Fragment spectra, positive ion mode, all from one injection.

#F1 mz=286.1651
104.0711 954 C4H10NO2+
137.0962 466 C9H13O+
139.0754 174 C8H11O2+
165.0912 999 C10H13O2+
237.1122 120 C13H17O4+
251.1282 146 C14H19O4+
254.1388 241 C13H20NO4+
268.1549 137 C14H22NO4+
269.1384 151 C14H21O5+
286.1638 229 C14H24NO5+ (precursor)
Result: Composition C14H24NO5+; not identified further. RT 5.7 min.

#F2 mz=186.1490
91.0548 261 C7H7+
93.0704 246 C7H9+
95.0860 790 C7H11+
109.1016 839 C8H13+
119.0858 562 C9H11+
134.0966 157 C9H12N+
136.1122 91 C9H14N+
137.0962 999 C9H13O+
154.1227 354 C9H16NO+
186.1490 973 C10H20NO2+ (precursor)
Result: Composition C10H20NO2+; not identified further. RT 5.8 min.

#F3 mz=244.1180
121.0650 50 C8H9O+
123.0442 97 C7H7O2+
149.0597 745 C9H9O2+
167.0702 999 C9H11O3+
227.0913 114 C11H15O5+
Result: Composition C11H18NO5+; not identified further. RT 5.8 min.

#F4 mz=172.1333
81.0705 52 C6H9+
83.0862 48 C6H11+
91.0548 31
95.0861 64 C7H11+
109.1016 999 C8H13+
111.0808 39
119.0859 82 C9H11+
137.0962 57 C9H13O+
155.1068 119 C9H15O2+
172.1333 30 C9H18NO2+ (precursor)
Result: Composition C9H18NO2+; not identified further. RT 5.8 min.

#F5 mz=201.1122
81.0705 180 C6H9+
95.0861 258 C7H11+
105.0703 177 C8H9+
109.0652 186 C7H9O+
113.0601 208 C6H9O2+
123.0807 916 C8H11O+
137.0599 298 C8H9O2+
141.0911 87 C8H13O2+
151.0755 999 C9H11O2+
169.0860 86 C9H13O3+
Result: Ion C10H17O4+, likely [M+H]+ of C10H16O4; structure open. RT 5.8 min.

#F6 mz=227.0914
95.0496 81 C6H7O+
121.0650 137 C8H9O+
123.0443 187 C7H7O2+
149.0598 999 C9H9O2+
167.0703 437 C9H11O3+
Result: Ion C11H15O5+, likely [M+H]+ of C11H14O5; structure open. RT 5.8 min.

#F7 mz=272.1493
140.1071 575
177.0912 784 C11H13O2+
195.1018 980 C11H15O3+
205.0858 457 C12H13O3+
208.0972 340 C11H14NO3+
223.0966 884 C12H15O4+
237.1130 384 C13H17O4+
237.1486 508
240.1227 999 C12H18NO4+
255.1224 781 C13H19O5+
Result: Composition C13H22NO5+; not identified further. RT 5.8 min.

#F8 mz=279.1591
87.0447 188 C4H7O2+
137.0598 226 C8H9O2+
145.0860 999 C7H13O3+
149.0234 382 C8H5O3+
175.1118 100 C12H15O+
177.0909 83 C11H13O2+
193.1223 89 C12H17O2+
195.1018 66 C11H15O3+
261.1478 125
279.1594 593 C16H23O4+ (precursor)
Result: Composition C16H23O4+; not identified further. RT 5.8 min.

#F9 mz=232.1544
95.0861 68 C7H11+
97.0653 197 C6H9O+
101.0966 170 C6H13O+
113.0965 81 C7H13O+
129.0913 999 C7H13O2+
155.1068 511 C9H15O2+
157.0861 228 C8H13O3+
165.0913 51 C10H13O2+
197.1174 67 C11H17O3+
215.1279 274 C11H19O4+
Result: Composition C11H22NO4+; not identified further. RT 5.8 min.

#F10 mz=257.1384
119.0858 499 C9H11+
123.0807 597 C8H11O+
133.1014 600 C10H13+
161.0962 578 C11H13O+
165.0548 545
165.0914 395 C10H13O2+
179.1069 999 C11H15O2+
197.1175 541 C11H17O3+
207.1022 470 C12H15O3+
257.1390 867 C13H21O5+ (precursor)
Result: Composition C13H21O5+; not identified further. RT 5.8 min.

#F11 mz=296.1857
87.0447 58 C4H7O2+
131.0707 69 C6H11O3+
137.0963 896 C9H13O+
145.0862 636 C7H13O3+
211.1331 999 C12H19O3+
261.1491 52 C16H21O3+
264.1234 50
279.1578 44
279.1852 64
296.1859 193 C16H26NO4+ (precursor)
Result: Composition C16H26NO4+; not identified further. RT 5.8 min.

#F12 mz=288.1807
111.0810 259 C7H11O+
139.0755 118 C8H11O2+
153.0912 999 C9H13O2+
181.0860 307
193.0861 135 C11H13O3+
211.1326 145 C12H19O3+
221.1174 281 C13H17O3+
235.1329 119 C14H19O3+
239.0919 171
239.1279 282 C13H19O4+
Result: Ion C14H26NO5+, likely [M+NH4]+ of C14H22O5; structure open. RT 5.9 min.

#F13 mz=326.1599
222.1127 210 C12H16NO3+
234.1123 125 C13H16NO3+
252.1227 182 C13H18NO4+
262.1078 177 C14H16NO4+
266.1388 504 C14H20NO4+
291.1595 208
294.1339 999 C15H20NO5+
309.1332 212 C16H21O6+
309.1699 180
326.1606 200 C16H24NO6+ (precursor)
Result: Composition C16H24NO6+; not identified further. RT 5.9 min.

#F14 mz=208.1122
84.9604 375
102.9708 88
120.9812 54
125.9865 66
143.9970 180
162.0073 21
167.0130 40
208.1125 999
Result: Not annotated. RT 5.9 min.

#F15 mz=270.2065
101.0603 687 C5H9O2+
102.0555 474 C4H8NO2+
134.0814 999 C5H12NO3+
138.0914 201 C8H12NO+
202.1439 751 C10H20NO3+
210.1127 776
235.1333 434
238.1075 239
253.1436 581
270.2070 266 C15H28NO3+ (precursor)
Result: Composition C15H28NO3+; not identified further. RT 5.9 min.

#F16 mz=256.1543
109.0653 88 C7H9O+
111.0445 999 C6H7O2+
111.0809 452 C7H11O+
121.1015 166 C9H13+
156.1020 175 C8H14NO2+
175.1118 58 C12H15O+
193.1226 316 C12H17O2+
221.1174 182 C13H17O3+
239.1279 524 C13H19O4+
256.1546 98 C13H22NO4+ (precursor)
Result: Composition C13H22NO4+; not identified further. RT 5.9 min.

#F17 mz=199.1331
93.0704 183 C7H9+
97.0653 244 C6H9O+
119.0859 462 C9H11+
121.1015 999 C9H13+
123.0807 350 C8H11O+
135.1170 186 C10H15+
139.1119 246 C9H15O+
145.1013 321 C11H13+
163.1119 459 C11H15O+
181.1224 400 C11H17O2+
Result: Composition C11H19O3+; not identified further. RT 5.9 min.

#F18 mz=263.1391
96.0813 247 C6H10N+
124.0760 999 C7H10NO+
152.0708 208 C8H10NO2+
203.0830 102
203.1063 85 C13H15O2+
231.0792 123
235.1449 187 C13H19N2O2+
245.1277 123
245.1544 72
263.1386 869 C14H19N2O3+ (precursor)
Result: Best ion formula, uncertain: C14H19N2O3+. RT 5.9 min.

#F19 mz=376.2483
90.0555 158 C3H8NO2+
140.1431 49 C9H18N+
159.0806 80 C11H11O+
166.1592 141 C11H20N+
177.0911 42 C11H13O2+
187.0753 43 C12H11O2+
205.0861 86 C12H13O3+
340.2488 42
344.2221 272 C21H30NO3+
376.2486 999 C22H34NO4+ (precursor)
Result: Composition C22H34NO4+; not identified further. RT 6.0 min.

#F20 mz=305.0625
84.0450 66 C4H6NO+
112.0397 199 C5H6NO2+
140.0166 246 C6H6NOS+
142.0326 83 C6H8NOS+
144.0658 197 C6H10NO3+
156.0656 91 C7H10NO3+
168.0116 72 C7H6NO2S+
188.0193 71 C7H10NOS2+
211.0713 92 C9H11N2O4+
257.0591 999 C10H13N2O4S+
Result: Composition C11H17N2O4S2+; not identified further. RT 6.0 min.

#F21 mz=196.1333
150.0915 101 C9H12NO+
150.1278 30
164.0702 30
178.1227 999 C11H16NO+
196.1334 901 C11H18NO2+ (precursor)
Result: Composition C11H18NO2+; not identified further. RT 6.0 min.

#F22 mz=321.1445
151.0754 34
201.1042 45
229.0974 999 C13H13N2O2+
243.1365 47
247.1080 718 C13H15N2O3+
271.1082 207 C15H15N2O3+
289.1184 697 C15H17N2O4+
303.1603 65
303.1995 34
Result: Ion C16H21N2O5+, likely [M+H]+ of C16H20N2O5; structure open. RT 6.0 min.

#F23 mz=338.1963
151.0755 233 C9H11O2+
219.1017 226 C13H15O3+
243.1381 403 C16H19O2+
257.1543 95 C17H21O2+
261.1494 166 C16H21O3+
285.1483 133 C18H21O3+
303.1590 999 C18H23O4+
321.1348 130
321.1705 263 C18H25O5+
338.1978 104 C18H28NO5+ (precursor)
Result: Ion C18H28NO5+, likely [M+NH4]+ of C18H24O5; structure open. RT 6.0 min.

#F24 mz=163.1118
91.0549 325 C7H7+
93.0705 350 C7H9+
105.0704 384 C8H9+
107.0859 341 C8H11+
117.0703 397 C9H9+
119.0860 535 C9H11+
121.1016 365 C9H13+
135.0810 357 C9H11O+
145.1012 545 C11H13+
163.1119 999 C11H15O+ (precursor)
Result: Composition C11H15O+; not identified further. RT 6.0 min.

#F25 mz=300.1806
183.1023 306 C10H15O3+
205.1223 253 C13H17O2+
223.1327 296 C13H19O3+
237.1490 313 C14H21O3+
247.1330 375 C15H19O3+
250.1439 999 C14H20NO3+
251.0919 294
265.1437 814 C15H21O4+
268.1546 469 C14H22NO4+
283.1541 408 C15H23O5+
Result: Composition C15H26NO5+; not identified further. RT 6.0 min.

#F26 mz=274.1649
133.1017 108 C10H13+
151.1113 93 C10H15O+
161.0961 281 C11H13O+
165.0916 69 C10H13O2+
179.1068 777 C11H15O2+
189.0913 265 C12H13O2+
197.1182 121 C11H17O3+
207.1018 596 C12H15O3+
225.1123 999 C12H17O4+
239.1279 96 C13H19O4+
Result: Composition C13H24NO5+; not identified further. RT 6.1 min.

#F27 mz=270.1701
113.0601 986 C6H9O2+
121.1014 62 C9H13+
123.0808 365 C8H11O+
125.0599 149 C7H9O2+
161.0967 59 C11H13O+
189.1275 195 C13H17O+
207.1381 78 C13H19O2+
217.1225 112 C14H17O2+
235.1330 621 C14H19O3+
253.1436 999 C14H21O4+
Result: Ion C14H24NO4+, likely [M+NH4]+ of C14H20O4; structure open. RT 6.1 min.

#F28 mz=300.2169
85.0290 999 C4H5O2+
139.1119 223 C9H15O+
155.1430 237 C10H19O+
177.1269 135
205.1227 122 C13H17O2+
237.1481 213 C14H21O3+
241.1440 164 C13H21O4+
251.0920 127
265.1437 298
283.1539 229
Result: Composition C16H30NO4+; not identified further. RT 6.2 min.

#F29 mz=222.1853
177.1276 999 C12H17O+
222.1852 241 C14H24NO+ (precursor)
Result: Composition C14H24NO+; not identified further. RT 6.2 min.

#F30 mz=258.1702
111.0809 547 C7H11O+
113.0601 999 C6H9O2+
121.1013 54 C9H13+
177.1275 127 C12H17O+
195.1382 115 C12H19O2+
205.1224 128 C13H17O2+
223.1332 430 C13H19O3+
241.1437 372 C13H21O4+
258.1691 49 C13H24NO4+ (precursor)
Result: Composition C13H24NO4+; not identified further. Likely class: Lactones. RT 6.3 min.

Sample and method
Source given for the study: environmental samples
Mass spectrometer: Q Exactive
Material: seawater dissolved organic matter
Setting: surface seawater, pier
Method: acidic mobile phase
Data set: 2D-DOM I
